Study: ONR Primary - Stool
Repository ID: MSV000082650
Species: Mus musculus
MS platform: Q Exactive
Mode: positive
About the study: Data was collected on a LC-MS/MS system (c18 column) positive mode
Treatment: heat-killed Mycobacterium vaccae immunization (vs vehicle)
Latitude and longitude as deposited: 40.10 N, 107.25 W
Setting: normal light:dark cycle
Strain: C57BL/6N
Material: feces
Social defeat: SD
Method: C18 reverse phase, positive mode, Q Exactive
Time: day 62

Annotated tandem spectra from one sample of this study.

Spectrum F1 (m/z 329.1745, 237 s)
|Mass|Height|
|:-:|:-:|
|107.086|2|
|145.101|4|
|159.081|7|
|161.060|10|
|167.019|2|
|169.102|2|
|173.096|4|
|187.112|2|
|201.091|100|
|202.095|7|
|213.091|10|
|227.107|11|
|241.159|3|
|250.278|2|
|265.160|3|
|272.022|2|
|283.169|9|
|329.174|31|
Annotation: Main product ions: 227.107 C15H15O2+, 201.091 C13H13O2+. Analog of 1,4a-dimethyl-9-oxo-7-propan-2-yl-3,4,10,10a-tetrahydro-2H-phenanthrene-1-carboxylic acid (CC(C)c1ccc2c(c1)C(=O)CC1C(C)(C(=O)O)CCCC21C); mass difference +13.9793, +O -H2. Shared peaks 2, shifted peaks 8. Ion C20H25O4+, neutral C20H24O4. Probably CH2 oxidized to a carbonyl; the site is not known. The link is tentative.

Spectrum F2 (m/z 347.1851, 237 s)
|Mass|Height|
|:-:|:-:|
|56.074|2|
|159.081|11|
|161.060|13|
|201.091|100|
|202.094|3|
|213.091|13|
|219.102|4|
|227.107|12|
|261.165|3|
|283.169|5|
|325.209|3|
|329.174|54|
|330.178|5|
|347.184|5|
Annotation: The ion is C20H27O5+. Class: Prenol lipids. (p = 1.00)

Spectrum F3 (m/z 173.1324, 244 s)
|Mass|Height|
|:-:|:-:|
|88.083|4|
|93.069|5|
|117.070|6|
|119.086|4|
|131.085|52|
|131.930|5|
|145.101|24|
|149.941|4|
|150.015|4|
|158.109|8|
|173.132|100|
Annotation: Main product ions: 145.101 C11H13+, 131.085 C10H11+. The ion is C13H17+. (p = 1.00)

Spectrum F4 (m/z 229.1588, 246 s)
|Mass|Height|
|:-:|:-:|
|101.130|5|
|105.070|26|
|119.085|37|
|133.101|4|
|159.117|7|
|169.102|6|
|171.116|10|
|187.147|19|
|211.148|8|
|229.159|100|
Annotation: Peaks explained: 187.147 C14H19+, 119.085 C9H11+, 105.070 C8H9+. The ion is C16H21O+. (p = 1.00)

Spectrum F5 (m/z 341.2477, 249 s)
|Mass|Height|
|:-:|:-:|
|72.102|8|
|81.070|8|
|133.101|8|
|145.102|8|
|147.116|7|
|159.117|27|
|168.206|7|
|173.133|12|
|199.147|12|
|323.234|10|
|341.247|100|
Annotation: Fragments: 173.133 C13H17+, 159.117 C12H15+, 145.102 C11H13+. The ion is C23H33O2+. (p = 0.92).
Chance of each structure for C23H32O2 [M+H]+: C=C1CCOC12CCC1C3C(C)CC4=CC(=O)CCC4C3CCC12C (0.11); CCC=CCC(C)C=CC=CCC=CCC=CC=CC1CCC(=O)O1 (0.08); C=C1CC(C)OC12CCC1C3CCC4=CC(=O)CCC4C3CCC12C (0.05); C#CC1(O)CCC2C3CCC4=CC(O)CCC4(C)C3C(=C)CC21CC (0.05); not listed (0.71)
